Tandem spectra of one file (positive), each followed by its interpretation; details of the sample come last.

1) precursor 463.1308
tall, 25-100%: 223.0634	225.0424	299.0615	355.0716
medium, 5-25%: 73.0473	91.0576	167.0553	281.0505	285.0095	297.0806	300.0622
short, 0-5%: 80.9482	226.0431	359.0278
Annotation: Level 2: C23H25F3N2O5S | [M+H-2H2O]+ | CC1CN(c2ccc(OC(F)(F)F)cc2)CC(C)N1S(=O)(=O)c1cccc2c1CC(C(=O)O)C2. RT 463 s.
Peaks:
91.0576 C4H11S+
281.0505 C16H11NO2S+•
299.0615 C16H13NO3S+•

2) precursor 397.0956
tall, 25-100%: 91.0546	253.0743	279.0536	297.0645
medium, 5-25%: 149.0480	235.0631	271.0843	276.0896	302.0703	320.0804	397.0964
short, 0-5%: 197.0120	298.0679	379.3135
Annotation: No confident match or formula. RT 412 s.

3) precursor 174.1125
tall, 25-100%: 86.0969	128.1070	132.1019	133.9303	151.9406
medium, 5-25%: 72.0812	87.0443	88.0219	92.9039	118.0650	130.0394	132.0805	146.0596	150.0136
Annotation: Ion C8H16NO3+, likely [M+H]+ of C8H15NO3; structure open. Class: Carboxylic acids and derivatives. RT 451 s.
Ranked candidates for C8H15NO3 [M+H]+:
N-acetyl-l-leucine, CC(=O)NC(CC(C)C)C(=O)O (0.15)
N-Acetyl-allo-isoleucine, CCC(C)C(NC(C)=O)C(=O)O (0.05)
other (0.80)
Peaks:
72.0812 C4H10N+ (C4H6O3 lost)
86.0969 C5H12N+ (C3H4O3 lost)
87.0443 C4H7O2+ (C4H9NO lost)
128.1070 C7H14NO+ (CH2O2 lost)
132.1019 C6H14NO2+ (C2H2O lost)

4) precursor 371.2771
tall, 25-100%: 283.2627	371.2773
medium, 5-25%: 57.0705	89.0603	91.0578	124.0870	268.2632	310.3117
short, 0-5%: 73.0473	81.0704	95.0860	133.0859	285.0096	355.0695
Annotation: Ion C19H40NaO5+, likely [M+Na]+ of C19H40O5; structure open. Class: Organooxygen compounds. Another ion of the same compound would help confirm this. RT 417 s.
Peaks:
57.0705 C4H9+
81.0704 C6H9+
95.0860 C7H11+
283.2627 C18H35O2+ (CH5NaO3 lost)
371.2773 precursor

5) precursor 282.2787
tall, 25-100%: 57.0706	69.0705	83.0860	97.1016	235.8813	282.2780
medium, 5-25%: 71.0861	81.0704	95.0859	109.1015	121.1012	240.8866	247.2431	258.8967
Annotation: The ion is C18H36NO+. RT 507 s.
Peaks:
57.0706 C4H9+
69.0705 C5H9+
71.0861 C5H11+
81.0704 C6H9+
83.0860 C6H11+ (C12H25NO lost)
95.0859 C7H11+ (C11H25NO lost)
97.1016 C7H13+ (C11H23NO lost)
109.1015 C8H13+ (C10H23NO lost)
121.1012 C9H13+ (C9H23NO lost)
247.2431 C18H31+ (H2O + NH3 lost)
282.2780 precursor

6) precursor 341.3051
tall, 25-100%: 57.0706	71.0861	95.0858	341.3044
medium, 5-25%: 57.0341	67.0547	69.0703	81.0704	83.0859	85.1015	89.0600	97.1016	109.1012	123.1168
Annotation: The ion is C21H41O3+. Class: Glycerolipids. RT 516 s.
Peaks:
57.0341 C3H5O+
57.0706 C4H9+
67.0547 C5H7+
69.0703 C5H9+
71.0861 C5H11+
81.0704 C6H9+
83.0859 C6H11+
85.1015 C6H13+
95.0858 C7H11+
97.1016 C7H13+
109.1012 C8H13+
123.1168 C9H15+
341.3044 precursor

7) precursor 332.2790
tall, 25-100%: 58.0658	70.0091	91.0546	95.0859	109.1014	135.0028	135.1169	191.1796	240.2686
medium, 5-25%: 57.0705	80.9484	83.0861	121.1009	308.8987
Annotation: The ion is C18H38NO4+. RT 447 s.
Peaks:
57.0705 C4H9+
83.0861 C6H11+
91.0546 C7H7+
95.0859 C7H11+
109.1014 C8H13+
121.1009 C9H13+
135.1169 C10H15+ (C8H23NO4 lost)
240.2686 C16H34N+ (C2H4O4 lost)

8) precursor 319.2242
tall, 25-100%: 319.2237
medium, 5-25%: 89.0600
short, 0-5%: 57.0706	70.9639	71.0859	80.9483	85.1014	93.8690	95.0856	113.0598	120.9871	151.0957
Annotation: The ion is C18H32NaO3+. Another ion of the same compound would help confirm this. RT 433 s.
Peaks:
57.0706 C4H9+
71.0859 C5H11+
85.1014 C6H13+
95.0856 C7H11+
113.0598 C6H9O2+
319.2237 precursor

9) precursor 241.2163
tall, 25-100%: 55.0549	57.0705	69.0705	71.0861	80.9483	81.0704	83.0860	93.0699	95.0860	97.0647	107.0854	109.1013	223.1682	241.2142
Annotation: The ion is C15H29O2+. RT 443 s.
Peaks:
55.0549 C4H7+ (C11H22O2 lost)
57.0705 C4H9+ (C11H20O2 lost)
69.0705 C5H9+ (C10H20O2 lost)
71.0861 C5H11+ (C10H18O2 lost)
81.0704 C6H9+ (C9H20O2 lost)
83.0860 C6H11+ (C9H18O2 lost)
93.0699 C7H9+ (C8H20O2 lost)
95.0860 C7H11+ (C8H18O2 lost)
97.0647 C6H9O+ (C9H20O lost)
107.0854 C8H11+ (C7H18O2 lost)
109.1013 C8H13+ (C7H16O2 lost)
241.2142 precursor

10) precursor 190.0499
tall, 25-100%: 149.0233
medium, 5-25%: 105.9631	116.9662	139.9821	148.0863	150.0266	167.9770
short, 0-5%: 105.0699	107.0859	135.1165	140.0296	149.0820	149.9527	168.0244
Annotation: The ion is C10H8NO3+. Another ion of the same compound would help confirm this. RT 411 s.
Peaks:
149.0233 C8H5O3+ (C2H3N lost)

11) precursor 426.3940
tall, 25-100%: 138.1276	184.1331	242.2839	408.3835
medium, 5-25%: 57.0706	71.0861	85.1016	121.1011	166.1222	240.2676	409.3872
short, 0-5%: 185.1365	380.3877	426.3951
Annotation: Ion C26H52NO3+, likely [M+H]+ of C26H51NO3; structure open. Class: Fatty Acyls. RT 519 s.
Ranked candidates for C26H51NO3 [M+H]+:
CCCCCCCCCCCCCCCCNC(=O)CCCCCCCCC(=O)O (in silico) (0.20)
other (0.80)
Peaks:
57.0706 C4H9+
71.0861 C5H11+
85.1016 C6H13+
121.1011 C9H13+
138.1276 C9H16N+
166.1222 C10H16NO+
184.1331 C10H18NO2+
242.2839 C16H36N+ (C10H16O3 lost)
408.3835 C26H50NO2+ (H2O lost)
426.3951 precursor

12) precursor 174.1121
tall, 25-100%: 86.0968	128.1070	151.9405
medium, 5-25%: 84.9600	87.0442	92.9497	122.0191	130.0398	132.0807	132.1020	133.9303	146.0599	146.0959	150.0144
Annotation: Ion C8H16NO3+, likely [M+H]+ of C8H15NO3; structure open. Class: Carboxylic acids and derivatives. RT 426 s.
Ranked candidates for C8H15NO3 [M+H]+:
N-acetyl-l-leucine, CC(=O)NC(CC(C)C)C(=O)O (0.15)
N-Acetyl-allo-isoleucine, CCC(C)C(NC(C)=O)C(=O)O (0.05)
other (0.80)
Peaks:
86.0968 C5H12N+ (C3H4O3 lost)
87.0442 C4H7O2+ (C4H9NO lost)
128.1070 C7H14NO+ (CH2O2 lost)
132.1020 C6H14NO2+ (C2H2O lost)

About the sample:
Instrument: Q Exactive
Method: C18 positive ESI Q Exactive Plus
Run type: standard
Study: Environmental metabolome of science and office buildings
